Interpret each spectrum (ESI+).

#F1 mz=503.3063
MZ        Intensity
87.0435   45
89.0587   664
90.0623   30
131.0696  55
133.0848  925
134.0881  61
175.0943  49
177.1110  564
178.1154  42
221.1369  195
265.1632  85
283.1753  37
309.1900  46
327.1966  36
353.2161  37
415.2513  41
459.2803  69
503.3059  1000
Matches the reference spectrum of undecaethylene glycol. Formula C22H46O12, ion [M+H]+, structure C(CO)OCCOCCOCCOCCOCCOCCOCCOCCOCCOCCO. (Organic oxygen compounds / Organooxygen compounds). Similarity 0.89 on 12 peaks. Observed at 2.8 min.
Peak formulas, by exact mass: 87.0435 C4H7O2+; 89.0587 C4H9O2+ (piece *CCOCCO); 131.0696 C6H11O3+; 133.0848 C6H13O3+ (piece *CCOCCOCCO); 221.1369 C10H21O5+ (piece *CCOCCOCCOCCOCCO); 265.1632 C12H25O6+ (piece *CCOCCOCCOCCOCCOCCO); 283.1753 C12H27O7+ (piece *OCCOCCOCCOCCOCCOCCO); 459.2803 C20H43O11+ (loss of C2H4O); 503.3059 C22H47O12+ (precursor)

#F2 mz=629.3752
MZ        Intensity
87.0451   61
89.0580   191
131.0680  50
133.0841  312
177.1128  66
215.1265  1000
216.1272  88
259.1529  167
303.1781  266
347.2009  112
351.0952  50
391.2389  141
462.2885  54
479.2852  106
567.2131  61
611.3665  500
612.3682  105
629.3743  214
C29H57O14+; most likely C29H56O14 as [M+H]+. No structure assigned. Observed at 3.9 min.
Peak formulas, by exact mass: 215.1265 C11H19O4+; 259.1529 C13H23O5+; 303.1781 C15H27O6+; 479.2852 C23H43O10+; 629.3743 C29H57O14+ (precursor)
Structure candidates for C29H56O14 [M+H]+, most likely first: 20% O=C(O)CCCCCCCC(=O)OCCOCCOCCOCCOCCOCCOCCOCCOCCOCCO (in silico); 80% none of these

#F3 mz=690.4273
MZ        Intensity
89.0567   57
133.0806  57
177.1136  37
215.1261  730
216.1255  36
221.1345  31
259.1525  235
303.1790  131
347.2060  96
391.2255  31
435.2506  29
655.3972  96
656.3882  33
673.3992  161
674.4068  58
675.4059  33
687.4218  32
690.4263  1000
C31H64NO15+; most likely C31H60O15 as [M+NH4]+. No structure assigned. Observed at 3.9 min.
Peak formulas, by exact mass: 215.1261 C11H19O4+; 259.1525 C13H23O5+; 303.1790 C15H27O6+; 347.2060 C17H31O7+; 673.3992 C31H61O15+ (loss of NH3); 690.4263 C31H64NO15+ (precursor)
Structure candidates for C31H60O15 [M+NH4]+, most likely first: 19% O=C(O)CCCCCCCC(=O)OCCOCCOCCOCCOCCOCCOCCOCCOCCOCCOCCO (in silico); 81% none of these

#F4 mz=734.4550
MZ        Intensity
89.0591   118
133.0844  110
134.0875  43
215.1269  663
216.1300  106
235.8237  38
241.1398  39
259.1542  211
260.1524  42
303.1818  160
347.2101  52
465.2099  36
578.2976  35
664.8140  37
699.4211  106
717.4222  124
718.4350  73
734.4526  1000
The ion is C33H68NO16+. Observed at 3.9 min.
Peak formulas, by exact mass: 89.0591 C4H9O2+; 215.1269 C11H19O4+; 259.1542 C13H23O5+; 303.1818 C18H25NO3+•; 578.2976 C23H48NO15+; 717.4222 C33H65O16+ (loss of NH3); 734.4526 C33H68NO16+ (precursor)

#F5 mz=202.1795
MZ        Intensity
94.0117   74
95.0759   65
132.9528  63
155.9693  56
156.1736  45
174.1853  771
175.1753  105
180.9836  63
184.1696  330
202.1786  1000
C11H24NO2+; most likely C11H23NO2 as [M+H]+. No structure assigned. Observed at 4.3 min.
Peak formulas, by exact mass: 156.1736 C10H22N+ (loss of CH2O2); 174.1853 C10H24NO+ (loss of CO); 184.1696 C11H22NO+ (loss of H2O); 202.1786 C11H24NO2+ (precursor)
Structure candidates for C11H23NO2 [M+H]+, most likely first: 18% CCCCCCCCN(C=O)CCO (in silico); 82% none of these

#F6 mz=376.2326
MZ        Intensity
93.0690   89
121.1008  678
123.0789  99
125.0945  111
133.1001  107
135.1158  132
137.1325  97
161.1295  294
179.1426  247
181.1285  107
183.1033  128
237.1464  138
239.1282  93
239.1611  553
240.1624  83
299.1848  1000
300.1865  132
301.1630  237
C18H34NO7+; most likely C18H30O7 as [M+NH4]+. No structure assigned. Observed at 4.6 min.
Peak formulas, by exact mass: 93.0690 C7H9+; 121.1008 C9H13+; 133.1001 C10H13+; 135.1158 C10H15+; 137.1325 C10H17+; 179.1426 C12H19O+; 183.1033 C13H13N+•; 299.1848 C16H27O5+ (loss of C2H7NO2); 301.1630 C15H25O6+ (loss of C3H9NO)

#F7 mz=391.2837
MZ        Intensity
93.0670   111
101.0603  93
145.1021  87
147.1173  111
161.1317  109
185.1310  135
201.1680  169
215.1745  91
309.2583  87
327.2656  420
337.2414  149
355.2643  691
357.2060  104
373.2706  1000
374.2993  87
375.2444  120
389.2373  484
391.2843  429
The ion is C24H39O4+. Class: Steroids and steroid derivatives. Observed at 4.9 min.
Peak formulas, by exact mass: 101.0603 C5H9O2+; 147.1173 C11H15+; 161.1317 C12H17+; 185.1310 C14H17+; 309.2583 C23H33+ (loss of CH6O4); 327.2656 C23H35O+ (loss of CH2O2 + H2O); 355.2643 C24H35O2+ (loss of 2 H2O); 373.2706 C24H37O3+ (loss of H2O); 391.2843 C24H39O4+ (precursor)

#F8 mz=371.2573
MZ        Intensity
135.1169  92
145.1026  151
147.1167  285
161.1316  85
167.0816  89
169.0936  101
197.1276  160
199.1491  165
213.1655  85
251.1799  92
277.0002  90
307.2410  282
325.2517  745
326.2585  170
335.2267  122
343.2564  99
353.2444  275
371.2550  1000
The ion is C24H35O3+. May be an in-source fragment. Observed at 5.1 min.
Peak formulas, by exact mass: 135.1169 C10H15+; 147.1167 C11H15+; 161.1316 C12H17+; 251.1799 C19H23+; 307.2410 C23H31+ (loss of CH2O2 + H2O); 325.2517 C23H33O+ (loss of CH2O2); 326.2585 C23H34O+•; 371.2550 C24H35O3+ (precursor)

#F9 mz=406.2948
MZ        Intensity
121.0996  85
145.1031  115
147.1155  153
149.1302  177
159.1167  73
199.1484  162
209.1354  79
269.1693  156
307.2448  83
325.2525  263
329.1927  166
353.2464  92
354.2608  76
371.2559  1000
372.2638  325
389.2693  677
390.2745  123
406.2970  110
C24H40NO4+; most likely C24H36O4 as [M+NH4]+. No structure assigned. Class: Steroids and steroid derivatives. Observed at 5.1 min.
Peak formulas, by exact mass: 147.1155 C11H15+; 159.1167 C12H15+; 199.1484 C15H19+; 325.2525 C23H33O+ (loss of CH7NO3); 353.2464 C24H33O2+ (loss of 2 H2O + NH3); 354.2608 C20H36NO4+ (loss of C4H4); 371.2559 C24H35O3+ (loss of H2O + NH3); 372.2638 C24H36O3+•; 389.2693 C24H37O4+ (loss of NH3); 406.2970 C24H40NO4+ (precursor)
Structure candidates for C24H36O4 [M+NH4]+, most likely first: 40% 3,12-Diketocholanic acid, CC(CCC(=O)O)C1CCC2C3CCC4CC(=O)CCC4(C)C3CC(=O)C12C; 3% 3,7-Diketocholanic acid, CC(CCC(=O)O)C1CCC2C3C(=O)CC4CC(=O)CCC4(C)C3CCC12C; 57% none of these

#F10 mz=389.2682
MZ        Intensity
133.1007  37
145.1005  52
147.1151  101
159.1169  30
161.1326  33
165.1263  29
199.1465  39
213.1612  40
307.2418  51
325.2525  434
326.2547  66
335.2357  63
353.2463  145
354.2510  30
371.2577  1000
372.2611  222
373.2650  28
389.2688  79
The ion is C24H37O4+. Class: Steroids and steroid derivatives. Observed at 5.1 min.
Peak formulas, by exact mass: 145.1005 C11H13+; 307.2418 C23H31+ (loss of CH6O4); 325.2525 C23H33O+ (loss of CH2O2 + H2O); 335.2357 C24H31O+ (loss of 3 H2O); 353.2463 C24H33O2+ (loss of 2 H2O); 371.2577 C24H35O3+ (loss of H2O); 389.2688 C24H37O4+ (precursor)

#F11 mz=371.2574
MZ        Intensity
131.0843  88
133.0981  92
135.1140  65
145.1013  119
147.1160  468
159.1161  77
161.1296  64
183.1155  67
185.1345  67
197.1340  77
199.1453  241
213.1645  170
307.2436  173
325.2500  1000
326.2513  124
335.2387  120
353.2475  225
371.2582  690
The ion is C24H35O3+. Class: Steroids and steroid derivatives. May be an in-source fragment. Observed at 5.1 min.
Peak formulas, by exact mass: 131.0843 C10H11+; 145.1013 C11H13+; 147.1160 C11H15+; 159.1161 C12H15+; 183.1155 C14H15+; 213.1645 C16H21+; 325.2500 C23H33O+ (loss of CH2O2); 353.2475 C24H33O2+ (loss of H2O); 371.2582 C24H35O3+ (precursor)

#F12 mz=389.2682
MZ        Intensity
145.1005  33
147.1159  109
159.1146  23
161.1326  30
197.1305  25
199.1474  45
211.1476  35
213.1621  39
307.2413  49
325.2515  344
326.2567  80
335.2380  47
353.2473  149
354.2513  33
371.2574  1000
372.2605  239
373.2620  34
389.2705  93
The ion is C24H37O4+. Class: Steroids and steroid derivatives. Observed at 5.1 min.
Peak formulas, by exact mass: 147.1159 C11H15+; 199.1474 C15H19+; 307.2413 C23H31+ (loss of CH6O4); 325.2515 C23H33O+ (loss of CH2O2 + H2O); 335.2380 C24H31O+ (loss of 3 H2O); 353.2473 C24H33O2+ (loss of 2 H2O); 371.2574 C24H35O3+ (loss of H2O); 389.2705 C24H37O4+ (precursor)

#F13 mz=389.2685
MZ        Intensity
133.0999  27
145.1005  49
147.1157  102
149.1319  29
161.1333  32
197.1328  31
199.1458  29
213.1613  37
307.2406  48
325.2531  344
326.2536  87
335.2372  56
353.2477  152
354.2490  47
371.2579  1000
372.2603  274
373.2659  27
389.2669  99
The ion is C24H37O4+. Class: Steroids and steroid derivatives. Observed at 5.1 min.
Peak formulas, by exact mass: 145.1005 C11H13+; 147.1157 C11H15+; 307.2406 C23H31+ (loss of CH6O4); 325.2531 C23H33O+ (loss of CH2O2 + H2O); 335.2372 C24H31O+ (loss of 3 H2O); 353.2477 C24H33O2+ (loss of 2 H2O); 371.2579 C24H35O3+ (loss of H2O); 389.2669 C24H37O4+ (precursor)

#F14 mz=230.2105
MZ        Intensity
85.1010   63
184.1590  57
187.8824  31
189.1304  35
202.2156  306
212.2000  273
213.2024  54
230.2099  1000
C13H28NO2+; most likely C13H27NO2 as [M+H]+. No structure assigned. Observed at 5.1 min.
Peak formulas, by exact mass: 85.1010 C6H13+; 202.2156 C12H28NO+ (loss of CO); 212.2000 C13H26NO+ (loss of H2O); 230.2099 C13H28NO2+ (precursor)

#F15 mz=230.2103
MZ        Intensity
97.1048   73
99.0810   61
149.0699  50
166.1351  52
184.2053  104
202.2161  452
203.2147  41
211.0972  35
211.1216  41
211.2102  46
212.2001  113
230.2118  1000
C13H28NO2+; most likely C13H27NO2 as [M+H]+. No structure assigned. Observed at 5.1 min.
Peak formulas, by exact mass: 99.0810 C6H11O+; 184.2053 C12H26N+ (loss of CH2O2); 202.2161 C12H28NO+ (loss of CO); 212.2001 C13H26NO+ (loss of H2O); 230.2118 C13H28NO2+ (precursor)

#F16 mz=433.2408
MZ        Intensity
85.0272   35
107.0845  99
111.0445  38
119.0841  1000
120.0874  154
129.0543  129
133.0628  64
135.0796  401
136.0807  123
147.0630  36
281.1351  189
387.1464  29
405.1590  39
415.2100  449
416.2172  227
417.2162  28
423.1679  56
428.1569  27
Best formula C23H33FN4OS as [M+H]+; not identified further. Observed at 5.2 min.
Peak formulas, by exact mass: 107.0845 C8H11+; 135.0796 C9H11O+; 415.2100 C23H30FN3OS+•; 416.2172 C23H31FN3OS+ (loss of NH3)

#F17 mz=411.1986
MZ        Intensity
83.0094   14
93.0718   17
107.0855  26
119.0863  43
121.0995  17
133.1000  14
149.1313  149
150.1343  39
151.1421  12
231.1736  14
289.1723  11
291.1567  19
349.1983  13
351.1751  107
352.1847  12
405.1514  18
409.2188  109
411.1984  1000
C19H32NaO8+; most likely C19H32O8 as [M+Na]+. No structure assigned. Class: Carboxylic acids and derivatives. Observed at 5.2 min.
Peak formulas, by exact mass: 83.0094 C2H4NaO2+; 107.0855 C8H11+; 119.0863 C9H11+; 133.1000 C10H13+; 149.1313 C11H17+; 231.1736 C16H23O+; 349.1983 C18H30NaO5+ (loss of CH2O3); 351.1751 C17H28NaO6+ (loss of C2H4O2); 411.1984 C19H32NaO8+ (precursor)

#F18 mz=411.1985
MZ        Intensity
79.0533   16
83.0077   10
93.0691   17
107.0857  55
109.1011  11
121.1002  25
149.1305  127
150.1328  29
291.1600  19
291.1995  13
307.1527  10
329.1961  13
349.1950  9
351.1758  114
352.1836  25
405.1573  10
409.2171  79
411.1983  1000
C19H32NaO8+; most likely C19H32O8 as [M+Na]+. No structure assigned. Class: Carboxylic acids and derivatives. Observed at 5.2 min.
Peak formulas, by exact mass: 79.0533 C6H7+; 93.0691 C7H9+; 107.0857 C8H11+; 109.1011 C8H13+; 121.1002 C9H13+; 291.1600 C17H23O4+; 329.1961 C17H29O6+ (loss of C2H3NaO2); 351.1758 C17H28NaO6+ (loss of C2H4O2); 411.1983 C19H32NaO8+ (precursor)

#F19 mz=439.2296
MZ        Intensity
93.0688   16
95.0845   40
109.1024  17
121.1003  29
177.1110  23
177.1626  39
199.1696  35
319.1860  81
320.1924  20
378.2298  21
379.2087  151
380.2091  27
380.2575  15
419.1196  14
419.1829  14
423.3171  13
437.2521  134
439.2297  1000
C21H36NaO8+; most likely C21H36O8 as [M+Na]+. No structure assigned. Class: Carboxylic acids and derivatives. Observed at 5.7 min.
Peak formulas, by exact mass: 93.0688 C7H9+; 95.0845 C7H11+; 121.1003 C9H13+; 177.1626 C13H21+; 199.1696 C12H23O2+; 319.1860 C17H28NaO4+; 379.2087 C19H32NaO6+ (loss of C2H4O2); 439.2297 C21H36NaO8+ (precursor)

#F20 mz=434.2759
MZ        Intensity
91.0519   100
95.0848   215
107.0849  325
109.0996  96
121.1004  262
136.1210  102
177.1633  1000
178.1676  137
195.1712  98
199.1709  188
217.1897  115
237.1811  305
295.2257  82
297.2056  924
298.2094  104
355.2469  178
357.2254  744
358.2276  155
C21H40NO8+; most likely C21H36O8 as [M+NH4]+. No structure assigned. Class: Carboxylic acids and derivatives. Observed at 5.7 min.
Peak formulas, by exact mass: 95.0848 C7H11+; 107.0849 C8H11+; 121.1004 C9H13+; 177.1633 C13H21+; 295.2257 C18H31O3+; 297.2056 C17H29O4+; 355.2469 C20H35O5+ (loss of CH5NO3); 357.2254 C19H33O6+ (loss of C2H7NO2)
Structure candidates for C21H36O8 [M+NH4]+, most likely first: 7% [7-acetyloxy-4,4-bis(3-acetyloxypropyl)heptyl] acetate, CC(=O)OCCCC(CCCOC(C)=O)(CCCOC(C)=O)CCCOC(C)=O; 5% [(2S,3S,4R)-2,3,4-triacetyloxytridecyl] acetate, CCCCCCCCCC(OC(C)=O)C(OC(C)=O)C(COC(C)=O)OC(C)=O; 88% none of these

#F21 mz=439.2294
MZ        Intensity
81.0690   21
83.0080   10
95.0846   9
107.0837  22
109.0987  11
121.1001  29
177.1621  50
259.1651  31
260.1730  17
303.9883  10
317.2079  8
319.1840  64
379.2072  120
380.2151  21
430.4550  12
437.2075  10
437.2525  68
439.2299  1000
C21H36NaO8+; most likely C21H36O8 as [M+Na]+. No structure assigned. Class: Carboxylic acids and derivatives. Observed at 5.7 min.
Peak formulas, by exact mass: 81.0690 C6H9+; 95.0846 C7H11+; 121.1001 C9H13+; 259.1651 C15H24NaO2+; 317.2079 C18H30NaO3+; 379.2072 C19H32NaO6+ (loss of C2H4O2); 439.2299 C21H36NaO8+ (precursor)

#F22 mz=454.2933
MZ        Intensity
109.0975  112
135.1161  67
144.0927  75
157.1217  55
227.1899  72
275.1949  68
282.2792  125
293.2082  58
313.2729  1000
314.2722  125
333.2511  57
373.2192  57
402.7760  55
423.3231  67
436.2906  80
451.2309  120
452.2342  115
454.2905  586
[M+H]+ of LPE 16:0, C21H44NO7P (rule-based lipid annotation). The spectrum gives chain length, not branching or attachment site. Observed at 5.8 min.
Peak formulas, by exact mass: 135.1161 C10H15+; 157.1217 C9H17O2+; 282.2792 C18H36NO+; 313.2729 C19H37O3+; 454.2905 C21H45NO7P+ (precursor)

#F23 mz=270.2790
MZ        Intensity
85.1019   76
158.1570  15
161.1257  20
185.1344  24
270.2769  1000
The ion is C17H36NO+. Observed at 7.6 min.
Peak formulas, by exact mass: 85.1019 C6H13+; 270.2769 C17H36NO+ (precursor)

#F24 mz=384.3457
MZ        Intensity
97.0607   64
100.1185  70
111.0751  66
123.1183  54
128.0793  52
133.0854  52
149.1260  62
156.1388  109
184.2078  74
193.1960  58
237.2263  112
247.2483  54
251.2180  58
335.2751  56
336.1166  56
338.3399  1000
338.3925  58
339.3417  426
The ion is C23H46NO3+. Observed at 7.7 min.
Peak formulas, by exact mass: 156.1388 C9H18NO+; 338.3399 C22H44NO+ (loss of CH2O2)

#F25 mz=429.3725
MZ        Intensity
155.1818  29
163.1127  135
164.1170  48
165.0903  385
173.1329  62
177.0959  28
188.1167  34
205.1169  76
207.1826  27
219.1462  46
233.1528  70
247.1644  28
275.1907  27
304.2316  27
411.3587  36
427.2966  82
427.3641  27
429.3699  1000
The ion is C29H49O2+. Observed at 8.2 min.
Peak formulas, by exact mass: 165.0903 C10H13O2+; 173.1329 C13H17+; 233.1528 C15H21O2+; 411.3587 C29H47O+ (loss of H2O)

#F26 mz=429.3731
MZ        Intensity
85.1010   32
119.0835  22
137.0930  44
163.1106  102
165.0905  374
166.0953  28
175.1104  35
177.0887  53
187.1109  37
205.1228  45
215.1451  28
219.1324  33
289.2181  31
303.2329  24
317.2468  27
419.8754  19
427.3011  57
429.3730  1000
The ion is C29H49O2+. Observed at 8.2 min.
Peak formulas, by exact mass: 85.1010 C6H13+; 163.1106 C11H15O+; 165.0905 C10H13O2+; 175.1104 C12H15O+; 187.1109 C13H15O+; 205.1228 C13H17O2+; 303.2329 C20H31O2+; 317.2468 C21H33O2+; 429.3730 C29H49O2+ (precursor)

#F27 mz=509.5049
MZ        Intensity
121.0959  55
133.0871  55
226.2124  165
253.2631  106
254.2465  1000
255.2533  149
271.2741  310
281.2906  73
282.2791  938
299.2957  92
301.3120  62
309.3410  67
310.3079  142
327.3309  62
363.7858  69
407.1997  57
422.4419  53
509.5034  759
C32H65N2O2+; most likely C32H64N2O2 as [M+H]+. No structure assigned. Class: Fatty Acyls. Observed at 9.7 min.
Peak formulas, by exact mass: 121.0959 C4H13N2O2+; 253.2631 C16H33N2+; 254.2465 C16H32NO+; 271.2741 C16H35N2O+; 282.2791 C18H36NO+; 299.2957 C19H39O2+; 310.3079 C20H40NO+; 509.5034 C32H65N2O2+ (precursor)
Structure candidates for C32H64N2O2 [M+H]+, most likely first: 50% N-[2-(tetradecanoylamino)ethyl]hexadecanamide, CCCCCCCCCCCCCCCC(=O)NCCNC(=O)CCCCCCCCCCCCC; 50% none of these

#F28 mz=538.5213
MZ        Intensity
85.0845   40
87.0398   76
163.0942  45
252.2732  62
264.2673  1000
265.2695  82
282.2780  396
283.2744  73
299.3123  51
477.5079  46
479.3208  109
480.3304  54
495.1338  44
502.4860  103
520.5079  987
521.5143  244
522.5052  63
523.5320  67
Head-group and chain ions give ceramide: Cer 18:1;O2/16:0, C34H67NO3, [M+H]+. Observed at 9.8 min.
Peak formulas, by exact mass: 264.2673 C18H34N+; 282.2780 C18H36NO+; 520.5079 C34H66NO2+ (loss of H2O)

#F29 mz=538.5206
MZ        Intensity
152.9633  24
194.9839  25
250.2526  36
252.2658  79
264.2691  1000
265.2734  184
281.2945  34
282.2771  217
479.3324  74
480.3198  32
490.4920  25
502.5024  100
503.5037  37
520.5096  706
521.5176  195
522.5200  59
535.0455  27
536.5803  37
Head-group and chain ions give ceramide: Cer 18:1;O2/16:0, C34H67NO3, [M+H]+. Observed at 9.9 min.
Peak formulas, by exact mass: 264.2691 C18H34N+; 282.2771 C18H36NO+; 520.5096 C34H66NO2+ (loss of H2O)

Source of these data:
Species: Homo sapiens
MS platform: maXis
Study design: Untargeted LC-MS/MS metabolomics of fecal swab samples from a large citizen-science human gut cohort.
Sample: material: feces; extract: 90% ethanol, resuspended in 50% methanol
Data set: AmericanGut3K dataset
